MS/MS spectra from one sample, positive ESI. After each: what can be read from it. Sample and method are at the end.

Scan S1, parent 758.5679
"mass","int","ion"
"641.340","0.10",""
"479.034","0.10",""
"311.133","0.11",""
"302.166","0.09",""
"269.141","0.09",""
"241.091","0.09",""
"185.075","0.09",""
"184.074","1.00","C5H15NO4P+"
"149.009","0.10",""
"136.061","0.11","C4H10NO4+"
ID: Level 3: PC 34:2 | C42H80NO8P | [M+H]+. Sum composition; the individual chains are not resolved. Elutes at 408 s.

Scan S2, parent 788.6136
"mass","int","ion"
"788.611","0.20",""
"786.608","0.15",""
"598.059","0.10",""
"426.018","0.12",""
"329.049","0.14",""
"292.195","0.13",""
"289.199","0.11","C15H29O5+"
"198.858","0.14",""
"184.073","1.00","C5H15NO4P+"
"49.924","0.11",""
ID: [M+H]+ of PC 36:1, C44H86NO8P (rule-based lipid annotation). Elutes at 432 s.

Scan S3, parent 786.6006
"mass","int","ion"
"786.601","0.11","C44H85NO8P+ precursor"
"473.036","0.10",""
"311.259","0.08","C19H35O3+"
"185.076","0.13",""
"184.074","1.00","C5H15NO4P+"
"124.999","0.08","C2H6O4P+"
"123.119","0.09",""
"109.100","0.11","C8H13+"
"104.105","0.09",""
"80.949","0.09",""
ID: Fragments are those of a phosphatidylcholine. Mass fits PC 36:2, C44H84NO8P, as [M+H]+. Elutes at 465 s.

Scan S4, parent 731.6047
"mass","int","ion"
"731.608","0.08","C41H84N2O6P+ precursor"
"644.021","0.09",""
"591.541","0.17","C37H71N2O3+"
"589.501","0.08",""
"185.165","0.08","C10H21N2O+"
"184.830","0.08",""
"184.072","1.00","C5H15NO4P+"
"141.827","0.08",""
"98.987","0.08",""
"86.076","0.10",""
ID: sphingomyelin; SM 36:1;O2; C41H83N2O6P; [M+H]+. Elutes at 487 s.

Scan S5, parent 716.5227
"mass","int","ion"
"579.519","0.18",""
"578.524","0.37",""
"577.517","0.51","C37H69O4+"
"576.507","0.37",""
"575.501","1.00","C37H67O4+"
"265.249","0.17",""
"247.241","0.18","C18H31+"
"239.236","0.35","C16H31O+"
"184.072","0.94","C5H15NO4P+"
"125.004","0.13",""
ID: Ion formula C39H75NO8P+; adduct and structure open. Likely class: Glycerophospholipids. Elutes at 501 s.

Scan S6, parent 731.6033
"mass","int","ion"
"715.072","0.06",""
"591.625","0.07",""
"591.531","0.15",""
"589.521","0.11",""
"493.009","0.05",""
"294.234","0.06",""
"185.074","0.14",""
"184.074","1.00","C5H15NO4P+"
"183.997","0.06",""
"86.098","0.07","C5H12N+"
ID: sphingomyelin; SM 36:1;O2; C41H83N2O6P; [M+H]+. Elutes at 518 s.

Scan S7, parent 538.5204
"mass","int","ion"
"399.289","0.12",""
"300.267","0.15",""
"283.256","0.13",""
"282.279","0.30","C18H36NO+"
"265.271","0.29",""
"264.269","1.00","C18H34N+"
"185.200","0.12",""
"157.022","0.11",""
"95.087","0.12","C7H11+"
"93.072","0.11",""
ID: Lipid: Cer 18:1;O2/16:0 (C34H67NO3, [M+H]+). Elutes at 543 s.

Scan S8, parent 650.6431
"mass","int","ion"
"647.435","0.08",""
"618.427","0.06",""
"282.277","0.26","C18H36NO+"
"265.272","0.20",""
"264.311","0.07",""
"264.267","1.00","C18H34N+"
"252.265","0.09",""
"230.901","0.07",""
"158.127","0.06",""
"108.090","0.08",""
ID: [M+H]+ of Cer 18:1;O2/24:0, C42H83NO3 (rule-based lipid annotation). Elutes at 592 s.

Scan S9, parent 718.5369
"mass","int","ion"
"605.544","0.15",""
"579.526","0.28",""
"578.520","0.64",""
"577.517","0.91","C37H69O4+"
"575.500","0.23",""
"308.294","0.15","C20H38NO+"
"261.174","0.15",""
"239.235","0.22","C16H31O+"
"184.073","1.00","C5H15NO4P+"
"87.043","0.26","C4H7O2+"
ID: Ion formula C39H77NO8P+; adduct and structure open. Likely class: Glycerophospholipids. Elutes at 599 s.

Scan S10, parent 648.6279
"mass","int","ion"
"648.627","0.11","C42H82NO3+ precursor"
"645.481","0.17",""
"631.597","0.10","C42H79O3+ (NH3 lost)"
"365.142","0.12",""
"282.279","0.21","C18H36NO+"
"280.262","0.11","C18H34NO+"
"265.269","0.41",""
"264.268","1.00","C18H34N+"
"263.183","0.12",""
"252.270","0.13","C17H34N+"
ID: Cer 18:1;O2/24:1, C42H81NO3, [M+H]+; ceramide by its class-specific fragments. Elutes at 601 s.

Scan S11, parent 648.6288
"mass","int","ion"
"588.557","0.06",""
"587.560","0.07",""
"282.320","0.10",""
"282.279","0.25","C18H36NO+"
"265.271","0.18",""
"264.268","1.00","C18H34N+"
"262.311","0.06",""
"250.244","0.09",""
"182.202","0.06",""
"171.159","0.05",""
ID: Fragments are those of a ceramide. Mass fits Cer 18:1;O2/24:1, C42H81NO3, as [M+H]+. Elutes at 631 s.

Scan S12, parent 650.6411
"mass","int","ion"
"647.431","0.11",""
"616.614","0.09",""
"292.299","0.14","C20H38N+"
"282.280","0.42","C18H36NO+"
"280.266","0.13",""
"265.271","0.26",""
"264.269","1.00","C18H34N+"
"262.253","0.13","C18H32N+"
"250.249","0.10",""
"115.077","0.09","C6H11O2+"
ID: [M+H]+ of Cer 18:1;O2/24:0, C42H83NO3 (rule-based lipid annotation). Elutes at 639 s.

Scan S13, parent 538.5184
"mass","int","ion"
"520.503","0.06",""
"426.805","0.06",""
"300.293","0.05",""
"299.300","0.04",""
"283.283","0.10",""
"282.280","0.41","C18H36NO+"
"265.270","0.12",""
"264.267","1.00","C18H34N+"
"107.086","0.06","C8H11+"
"96.080","0.05","C6H10N+"
ID: Head-group and chain ions give ceramide: Cer 18:1;O2/16:0, C34H67NO3, [M+H]+. Double-bond positions are not determined. Elutes at 685 s.

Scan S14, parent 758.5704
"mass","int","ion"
"757.028","0.10",""
"631.504","0.09","C36H72O6P+"
"258.159","0.10",""
"244.160","0.11",""
"185.077","0.11",""
"184.074","1.00","C5H15NO4P+"
"146.978","0.10",""
"137.133","0.10","C10H17+"
"125.001","0.09","C2H6O4P+"
"77.088","0.09",""
ID: [M+H]+ of PC 34:2, C42H80NO8P. Elutes at 737 s.

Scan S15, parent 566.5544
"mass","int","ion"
"330.342","0.16",""
"310.307","0.22",""
"309.323","0.21",""
"283.283","0.26",""
"282.279","0.86","C18H36NO+"
"265.273","0.18",""
"264.309","0.14",""
"264.269","1.00","C18H34N+"
"204.986","0.16",""
"103.921","0.15",""
ID: Fragments are those of a ceramide. Mass fits Cer 18:1;O2/18:0, C36H71NO3, as [M+H]+. Elutes at 759 s.

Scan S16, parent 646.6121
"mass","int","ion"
"611.492","0.39",""
"329.236","0.16",""
"283.279","0.18",""
"282.277","0.42","C18H36NO+"
"265.272","0.25",""
"264.268","1.00","C18H34N+"
"262.254","0.14","C18H32N+"
"254.850","0.15",""
"218.930","0.15",""
"121.101","0.14","C9H13+"
ID: Head-group and chain ions give ceramide: Cer 18:1;O2/24:2, C42H79NO3, [M+H]+. Double-bond positions are not determined. Elutes at 765 s.

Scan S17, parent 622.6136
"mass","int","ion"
"619.371","0.28",""
"604.630","0.19",""
"540.004","0.15",""
"283.276","0.13",""
"282.321","0.12",""
"282.281","0.22","C18H36NO+"
"266.276","0.11",""
"265.265","0.16",""
"264.268","1.00","C18H34N+"
"252.113","0.11",""
ID: Lipid: Cer 18:1;O2/22:0 (C40H79NO3, [M+H]+). Elutes at 786 s.

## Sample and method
MS platform: maXis
Run details: run type: blank
Project: CF Strains ASM Media
Keywords: Cystic Fibrosis, isolates, pathogen
Repository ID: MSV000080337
